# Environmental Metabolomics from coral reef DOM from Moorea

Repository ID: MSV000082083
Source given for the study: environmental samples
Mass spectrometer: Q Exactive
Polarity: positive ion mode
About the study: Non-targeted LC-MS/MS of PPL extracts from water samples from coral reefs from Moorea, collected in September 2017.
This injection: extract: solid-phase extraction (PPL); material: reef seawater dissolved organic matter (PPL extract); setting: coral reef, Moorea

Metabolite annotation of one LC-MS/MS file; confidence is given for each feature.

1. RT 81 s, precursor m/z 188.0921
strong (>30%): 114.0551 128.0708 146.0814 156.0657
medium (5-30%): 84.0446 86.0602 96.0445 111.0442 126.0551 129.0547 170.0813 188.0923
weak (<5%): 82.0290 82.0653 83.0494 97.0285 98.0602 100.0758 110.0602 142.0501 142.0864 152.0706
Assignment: Formula C8H13NO4 ([M+H]+), rings plus double bonds: 3. No structure assigned.
Assigned peaks: 83.0494: C5H7O+; 84.0446: C4H6NO+; 86.0602: C4H8NO+; 96.0445: C5H6NO+ (C3H8O3 lost); 98.0602: C5H8NO+ (C3H6O3 lost); 110.0602: C6H8NO+ (C2H6O3 lost); 111.0442: C6H7O2+ (C2H7NO2 lost); 114.0551: C5H8NO2+ (C3H6O2 lost); 126.0551: C6H8NO2+ (C2H6O2 lost); 128.0708: C6H10NO2+ (C2H4O2 lost); 129.0547: C6H9O3+ (C2H5NO lost); 142.0864: C7H12NO2+ (CH2O2 lost); 146.0814: C6H12NO3+ (C2H2O lost); 156.0657: C7H10NO3+ (CH4O lost); 170.0813: C8H12NO3+ (H2O lost); 188.0923: C8H14NO4+ (precursor)

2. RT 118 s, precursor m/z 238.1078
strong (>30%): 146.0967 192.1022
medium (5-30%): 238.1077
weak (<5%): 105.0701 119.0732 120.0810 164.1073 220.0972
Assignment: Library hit: C(=O)(O)C(Cc1ccccc1)NC(C)C(=O)O; C12H15NO4; [M+H]+. Regioisomers cannot be ruled out by MS2.
Assigned peaks: 105.0701: C8H9+; 120.0810: C8H10N+ phenylalanine immonium; 146.0967: C10H12N+ (C2H4O4 lost); 164.1073: C10H14NO+ (C2H2O3 lost); 192.1022: C11H14NO2+ (CH2O2 lost); 238.1077: C12H16NO4+ (precursor)

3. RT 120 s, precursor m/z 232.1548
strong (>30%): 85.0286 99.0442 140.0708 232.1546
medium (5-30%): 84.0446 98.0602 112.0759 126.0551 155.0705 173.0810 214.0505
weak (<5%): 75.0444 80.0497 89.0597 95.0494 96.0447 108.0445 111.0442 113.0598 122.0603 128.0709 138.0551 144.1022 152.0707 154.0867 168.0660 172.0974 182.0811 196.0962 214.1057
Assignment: acylcarnitine; CAR 4:0; C11H21NO4; [M+H]+.
Assigned peaks: 84.0446: C4H6NO+; 85.0286: C4H5O2+; 98.0602: C5H8NO+; 99.0442: C5H7O2+; 111.0442: C6H7O2+; 112.0759: C6H10NO+; 126.0551: C6H8NO2+; 155.0705: C8H11O3+ (C3H11NO lost); 173.0810: C8H13O4+ (C3H9N lost); 232.1546: C11H22NO4+ (precursor)

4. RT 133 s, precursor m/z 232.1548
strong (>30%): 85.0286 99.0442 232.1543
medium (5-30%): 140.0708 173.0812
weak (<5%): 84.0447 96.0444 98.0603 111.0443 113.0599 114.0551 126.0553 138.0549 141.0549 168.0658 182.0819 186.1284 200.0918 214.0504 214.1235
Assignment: Lipid: CAR 4:0 (C11H21NO4, [M+H]+). Branching and the place of the chain on the backbone are not determined.
Assigned peaks: 85.0286: C4H5O2+; 99.0442: C5H7O2+; 126.0553: C6H8NO2+; 173.0812: C8H13O4+ (C3H9N lost); 232.1543: C11H22NO4+ (precursor)

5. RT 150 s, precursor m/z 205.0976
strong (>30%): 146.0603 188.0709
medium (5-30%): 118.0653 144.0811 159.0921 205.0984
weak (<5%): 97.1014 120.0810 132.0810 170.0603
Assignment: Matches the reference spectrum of Tryptophan. Formula C11H12N2O2, ion [M+H]+, structure c1(CC(N)C(=O)O)c[nH]c2ccccc12. Alternative with the same formula: O=C(O)CNCc1c[nH]c2ccccc12. Class: Organoheterocyclic compounds / Indoles and derivatives.
Assigned peaks: 118.0653: C8H8N+ (C3H5NO2 lost); 132.0810: C9H10N+ (C2H3NO2 lost); 144.0811: C10H10N+ (CH3NO2 lost); 146.0603: C9H8NO+ (C2H5NO lost); 159.0921: C10H11N2+ (CH2O2 lost); 170.0603: C11H8NO+ (H2O + NH3 lost); 188.0709: C11H10NO2+ (NH3 lost); 205.0984: C11H13N2O2+ (precursor)

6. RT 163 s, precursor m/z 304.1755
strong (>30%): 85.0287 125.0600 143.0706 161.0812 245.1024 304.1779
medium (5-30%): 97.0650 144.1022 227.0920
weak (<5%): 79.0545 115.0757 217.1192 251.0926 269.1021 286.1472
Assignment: Lipid: CAR 7:1;O2 (C14H25NO6, [M+H]+). The places of the oxygens and of any double bond are not determined.
Assigned peaks: 79.0545: C6H7+; 85.0287: C4H5O2+; 97.0650: C6H9O+; 125.0600: C7H9O2+; 143.0706: C7H11O3+; 144.1022: C7H14NO2+; 161.0812: C7H13O4+; 227.0920: C11H15O5+ (C3H11NO lost); 245.1024: C11H17O6+ (C3H9N lost); 304.1779: C14H26NO6+ (precursor)

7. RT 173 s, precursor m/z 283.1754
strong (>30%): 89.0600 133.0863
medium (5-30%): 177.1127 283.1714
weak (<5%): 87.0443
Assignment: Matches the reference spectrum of Hexaethylene glycol. Formula C12H26O7, ion [M+H]+, structure OCCOCCOCCOCCOCCOCCO. Stereochemistry is not determined. Belongs to Organic oxygen compounds > Organooxygen compounds.
Assigned peaks: 87.0443: C4H7O2+; 89.0600: C4H9O2+ from *CCOCCO; 133.0863: C6H13O3+ from *CCOCCOCCO; 177.1127: C8H17O4+ from *CCOCCOCCOCCO

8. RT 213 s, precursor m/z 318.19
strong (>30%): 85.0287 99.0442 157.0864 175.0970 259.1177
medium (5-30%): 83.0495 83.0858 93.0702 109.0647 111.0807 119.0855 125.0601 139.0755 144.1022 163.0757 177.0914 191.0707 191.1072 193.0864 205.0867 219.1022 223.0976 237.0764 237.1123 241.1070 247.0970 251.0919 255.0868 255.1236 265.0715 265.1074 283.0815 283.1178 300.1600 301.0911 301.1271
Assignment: [M+H]+ of CAR 8:1;O2, C15H27NO6 (rule-based lipid annotation).
Assigned peaks: 83.0495: C5H7O+; 83.0858: C6H11+; 85.0287: C4H5O2+; 93.0702: C7H9+; 99.0442: C5H7O2+; 109.0647: C7H9O+; 111.0807: C7H11O+; 119.0855: C9H11+; 125.0601: C7H9O2+; 139.0755: C8H11O2+; 144.1022: C7H14NO2+; 157.0864: C8H13O3+; 163.0757: C10H11O2+; 175.0970: C8H15O4+; 191.1072: C12H15O2+; 205.0867: C12H13O3+; 219.1022: C13H15O3+ (C2H13NO3 lost); 223.0976: C12H15O4+ (C3H13NO2 lost); 237.1123: C13H17O4+ (C2H11NO2 lost); 241.1070: C12H17O5+ (C3H11NO lost); 255.1236: C13H19O5+ (C2H9NO lost); 259.1177: C12H19O6+ (C3H9N lost)

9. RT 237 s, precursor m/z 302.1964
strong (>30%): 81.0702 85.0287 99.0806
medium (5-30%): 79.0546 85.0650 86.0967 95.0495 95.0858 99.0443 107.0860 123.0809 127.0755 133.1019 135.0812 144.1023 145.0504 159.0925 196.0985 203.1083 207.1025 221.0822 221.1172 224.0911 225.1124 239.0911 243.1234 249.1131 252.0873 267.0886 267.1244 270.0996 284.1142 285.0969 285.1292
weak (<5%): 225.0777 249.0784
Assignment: [M+H]+ of CAR 8:1;O, C15H27NO5 (rule-based lipid annotation).
Assigned peaks: 79.0546: C6H7+; 81.0702: C6H9+; 85.0287: C4H5O2+; 85.0650: C5H9O+; 86.0967: C5H12N+; 95.0495: C6H7O+; 95.0858: C7H11+; 99.0443: C5H7O2+; 99.0806: C6H11O+; 107.0860: C8H11+; 123.0809: C8H11O+; 127.0755: C7H11O2+; 133.1019: C10H13+; 135.0812: C9H11O+; 144.1023: C7H14NO2+; 145.0504: C6H9O4+; 207.1025: C12H15O3+ (C3H13NO2 lost); 221.1172: C13H17O3+ (C2H11NO2 lost); 225.1124: C12H17O4+ (C3H11NO lost); 243.1234: C12H19O5+ (C3H9N lost)

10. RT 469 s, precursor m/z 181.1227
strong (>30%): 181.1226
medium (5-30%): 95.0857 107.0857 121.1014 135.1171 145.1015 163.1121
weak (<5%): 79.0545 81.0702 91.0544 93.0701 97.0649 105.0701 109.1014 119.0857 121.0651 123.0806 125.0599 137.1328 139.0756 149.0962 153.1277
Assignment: Neutral formula C11H16O2 ([M+H]+); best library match Dihydroactinidiolide, SMILES CC1(C)CCCC2(C)OC(=O)C=C12. Belongs to Organoheterocyclic compounds > Benzofurans.
Assigned peaks: 79.0545: C6H7+; 81.0702: C6H9+; 91.0544: C7H7+ (C4H10O2 lost); 93.0701: C7H9+ (C4H8O2 lost); 95.0857: C7H11+ (C4H6O2 lost); 97.0649: C6H9O+ (C5H8O lost); 105.0701: C8H9+ (C3H8O2 lost); 107.0857: C8H11+ (C3H6O2 lost); 109.1014: C8H13+ (C3H4O2 lost); 119.0857: C9H11+ (C2H6O2 lost); 121.0651: C8H9O+ (C3H8O lost); 121.1014: C9H13+ (C2H4O2 lost); 123.0806: C8H11O+ (C3H6O lost); 125.0599: C7H9O2+ (C4H8 lost); 135.1171: C10H15+ (CH2O2 lost); 137.1328: C10H17+ (CO2 lost); 139.0756: C8H11O2+ (C3H6 lost); 145.1015: C11H13+ (2 H2O lost); 153.1277: C10H17O+ (CO lost); 163.1121: C11H15O+ (H2O lost); 181.1226: C11H17O2+ (precursor)

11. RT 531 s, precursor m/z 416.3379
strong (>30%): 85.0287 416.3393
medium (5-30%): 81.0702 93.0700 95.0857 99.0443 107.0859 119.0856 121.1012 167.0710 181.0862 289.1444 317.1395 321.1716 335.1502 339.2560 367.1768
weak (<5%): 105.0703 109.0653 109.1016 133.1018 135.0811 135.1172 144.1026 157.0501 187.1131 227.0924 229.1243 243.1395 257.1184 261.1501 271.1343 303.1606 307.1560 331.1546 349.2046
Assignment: [M+H]+ of CAR 16:0;O, C23H45NO5 (rule-based lipid annotation). The places of the oxygens and of any double bond are not determined.
Assigned peaks: 81.0702: C6H9+; 85.0287: C4H5O2+; 93.0700: C7H9+; 95.0857: C7H11+; 99.0443: C5H7O2+; 107.0859: C8H11+; 109.0653: C7H9O+; 109.1016: C8H13+; 119.0856: C9H11+; 121.1012: C9H13+; 133.1018: C10H13+; 135.0811: C9H11O+; 135.1172: C10H15+; 144.1026: C7H14NO2+; 167.0710: C9H11O3+; 181.0862: C10H13O3+; 416.3393: C23H46NO5+ (precursor)

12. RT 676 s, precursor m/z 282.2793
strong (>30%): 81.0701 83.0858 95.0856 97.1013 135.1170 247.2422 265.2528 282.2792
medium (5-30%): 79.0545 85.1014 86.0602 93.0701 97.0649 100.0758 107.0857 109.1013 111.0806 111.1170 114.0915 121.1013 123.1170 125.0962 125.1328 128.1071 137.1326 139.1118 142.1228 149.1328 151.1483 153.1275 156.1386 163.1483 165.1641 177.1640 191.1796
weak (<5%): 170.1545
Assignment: Lipid FA 18:1 amide (C18H35NO, [M+H]+), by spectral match. Class: fatty acid amide.
Assigned peaks: 81.0701: C6H9+; 83.0858: C6H11+; 85.1014: C6H13+; 86.0602: C4H8NO+; 93.0701: C7H9+; 95.0856: C7H11+; 97.0649: C6H9O+; 97.1013: C7H13+; 100.0758: C5H10NO+; 107.0857: C8H11+; 109.1013: C8H13+; 111.0806: C7H11O+; 111.1170: C8H15+; 114.0915: C6H12NO+; 121.1013: C9H13+; 123.1170: C9H15+; 125.0962: C8H13O+; 125.1328: C9H17+; 128.1071: C7H14NO+; 135.1170: C10H15+; 137.1326: C10H17+; 139.1118: C9H15O+; 142.1228: C8H16NO+; 149.1328: C11H17+; 151.1483: C11H19+; 153.1275: C10H17O+; 156.1386: C9H18NO+; 165.1641: C12H21+; 170.1545: C10H20NO+; 247.2422: C18H31+ (H2O + NH3 lost); 265.2528: C18H33O+ (NH3 lost); 282.2792: C18H36NO+ (precursor)

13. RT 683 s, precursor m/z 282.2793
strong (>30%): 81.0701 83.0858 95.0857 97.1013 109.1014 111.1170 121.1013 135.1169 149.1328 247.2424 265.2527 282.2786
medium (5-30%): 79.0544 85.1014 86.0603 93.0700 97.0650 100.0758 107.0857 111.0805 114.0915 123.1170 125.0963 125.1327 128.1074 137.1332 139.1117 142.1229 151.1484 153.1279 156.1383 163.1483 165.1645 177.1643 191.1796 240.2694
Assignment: FA 18:1 amide, C18H35NO, [M+H]+ (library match). Belongs to fatty acid amide.
Assigned peaks: 81.0701: C6H9+; 83.0858: C6H11+; 85.1014: C6H13+; 86.0603: C4H8NO+; 93.0700: C7H9+; 95.0857: C7H11+; 97.0650: C6H9O+; 97.1013: C7H13+; 100.0758: C5H10NO+; 107.0857: C8H11+; 109.1014: C8H13+; 111.0805: C7H11O+; 111.1170: C8H15+; 114.0915: C6H12NO+; 121.1013: C9H13+; 123.1170: C9H15+; 125.0963: C8H13O+; 125.1327: C9H17+; 128.1074: C7H14NO+; 135.1169: C10H15+; 137.1332: C10H17+; 139.1117: C9H15O+; 142.1229: C8H16NO+; 149.1328: C11H17+; 151.1484: C11H19+; 153.1279: C10H17O+; 156.1383: C9H18NO+; 165.1645: C12H21+; 247.2424: C18H31+ (H2O + NH3 lost); 265.2527: C18H33O+ (NH3 lost); 282.2786: C18H36NO+ (precursor)

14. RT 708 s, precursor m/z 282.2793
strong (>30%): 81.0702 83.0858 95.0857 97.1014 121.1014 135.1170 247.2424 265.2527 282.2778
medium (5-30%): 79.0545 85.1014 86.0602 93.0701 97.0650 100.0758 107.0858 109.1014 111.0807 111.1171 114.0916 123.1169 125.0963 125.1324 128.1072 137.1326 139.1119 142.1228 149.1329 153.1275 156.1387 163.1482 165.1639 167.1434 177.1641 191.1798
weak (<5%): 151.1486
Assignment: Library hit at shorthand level: FA 18:1 amide | C18H35NO | [M+H]+. Double-bond position and branching are not determined. Class: fatty acid amide.
Assigned peaks: 81.0702: C6H9+; 83.0858: C6H11+; 85.1014: C6H13+; 86.0602: C4H8NO+; 93.0701: C7H9+; 95.0857: C7H11+; 97.0650: C6H9O+; 97.1014: C7H13+; 100.0758: C5H10NO+; 107.0858: C8H11+; 109.1014: C8H13+; 111.0807: C7H11O+; 111.1171: C8H15+; 114.0916: C6H12NO+; 121.1014: C9H13+; 123.1169: C9H15+; 125.0963: C8H13O+; 125.1324: C9H17+; 128.1072: C7H14NO+; 135.1170: C10H15+; 137.1326: C10H17+; 139.1119: C9H15O+; 142.1228: C8H16NO+; 149.1329: C11H17+; 151.1486: C11H19+; 153.1275: C10H17O+; 156.1387: C9H18NO+; 165.1639: C12H21+; 167.1434: C11H19O+; 247.2424: C18H31+ (H2O + NH3 lost); 265.2527: C18H33O+ (NH3 lost); 282.2778: C18H36NO+ (precursor)

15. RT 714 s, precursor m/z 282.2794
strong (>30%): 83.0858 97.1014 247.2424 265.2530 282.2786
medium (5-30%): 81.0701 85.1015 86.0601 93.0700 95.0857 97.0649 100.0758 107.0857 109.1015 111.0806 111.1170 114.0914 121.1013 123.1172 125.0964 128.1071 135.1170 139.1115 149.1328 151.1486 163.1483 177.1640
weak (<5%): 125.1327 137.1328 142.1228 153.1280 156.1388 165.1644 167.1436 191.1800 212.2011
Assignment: [M+H]+ of FA 18:1 amide, C18H35NO; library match, given at the level the spectrum supports. Class: fatty acid amide.
Assigned peaks: 81.0701: C6H9+; 83.0858: C6H11+; 85.1015: C6H13+; 86.0601: C4H8NO+; 93.0700: C7H9+; 95.0857: C7H11+; 97.0649: C6H9O+; 97.1014: C7H13+; 100.0758: C5H10NO+; 107.0857: C8H11+; 109.1015: C8H13+; 111.0806: C7H11O+; 111.1170: C8H15+; 114.0914: C6H12NO+; 121.1013: C9H13+; 123.1172: C9H15+; 125.0964: C8H13O+; 125.1327: C9H17+; 128.1071: C7H14NO+; 135.1170: C10H15+; 137.1328: C10H17+; 139.1115: C9H15O+; 142.1228: C8H16NO+; 149.1328: C11H17+; 151.1486: C11H19+; 153.1280: C10H17O+; 156.1388: C9H18NO+; 165.1644: C12H21+; 167.1436: C11H19O+; 212.2011: C13H26NO+ (C5H10 lost); 247.2424: C18H31+ (H2O + NH3 lost); 265.2530: C18H33O+ (NH3 lost); 282.2786: C18H36NO+ (precursor)

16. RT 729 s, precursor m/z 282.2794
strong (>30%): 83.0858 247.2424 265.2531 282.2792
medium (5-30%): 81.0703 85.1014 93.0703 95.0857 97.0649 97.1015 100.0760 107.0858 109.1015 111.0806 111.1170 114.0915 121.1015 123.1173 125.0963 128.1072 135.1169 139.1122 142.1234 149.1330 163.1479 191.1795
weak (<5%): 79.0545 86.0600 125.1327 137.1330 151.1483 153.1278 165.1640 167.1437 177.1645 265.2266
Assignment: FA 18:1 amide, C18H35NO, [M+H]+ (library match). Double-bond position and branching are not determined. Class: fatty acid amide.
Assigned peaks: 81.0703: C6H9+; 83.0858: C6H11+; 85.1014: C6H13+; 86.0600: C4H8NO+; 93.0703: C7H9+; 95.0857: C7H11+; 97.0649: C6H9O+; 97.1015: C7H13+; 100.0760: C5H10NO+; 107.0858: C8H11+; 109.1015: C8H13+; 111.0806: C7H11O+; 111.1170: C8H15+; 114.0915: C6H12NO+; 121.1015: C9H13+; 123.1173: C9H15+; 125.0963: C8H13O+; 125.1327: C9H17+; 128.1072: C7H14NO+; 135.1169: C10H15+; 137.1330: C10H17+; 139.1122: C9H15O+; 142.1234: C8H16NO+; 149.1330: C11H17+; 151.1483: C11H19+; 153.1278: C10H17O+; 165.1640: C12H21+; 167.1437: C11H19O+; 247.2424: C18H31+ (H2O + NH3 lost); 265.2531: C18H33O+ (NH3 lost); 282.2792: C18H36NO+ (precursor)

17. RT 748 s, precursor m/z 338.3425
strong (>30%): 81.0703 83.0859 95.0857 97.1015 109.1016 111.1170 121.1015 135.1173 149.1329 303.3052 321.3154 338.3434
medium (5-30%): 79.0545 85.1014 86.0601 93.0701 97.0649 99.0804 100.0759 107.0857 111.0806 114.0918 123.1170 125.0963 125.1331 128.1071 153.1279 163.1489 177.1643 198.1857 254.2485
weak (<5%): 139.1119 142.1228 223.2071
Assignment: Level 2: C22H43NO | [M+H]+ | NCCCCCCCCCCCCCCCC(=O)C1CCCCC1 Chain, branch and double-bond positions are not determined.
Assigned peaks: 81.0703: C6H9+; 83.0859: C6H11+; 85.1014: C6H13+; 93.0701: C7H9+; 95.0857: C7H11+; 97.0649: C6H9O+; 97.1015: C7H13+; 100.0759: C5H10NO+; 107.0857: C8H11+; 109.1016: C8H13+; 111.0806: C7H11O+; 111.1170: C8H15+; 114.0918: C6H12NO+; 121.1015: C9H13+; 123.1170: C9H15+; 125.0963: C8H13O+; 125.1331: C9H17+; 128.1071: C7H14NO+; 135.1173: C10H15+; 142.1228: C8H16NO+; 149.1329: C11H17+; 163.1489: C12H19+; 303.3052: C22H39+ (H2O + NH3 lost); 321.3154: C22H41O+ (NH3 lost); 338.3434: C22H44NO+ (precursor)
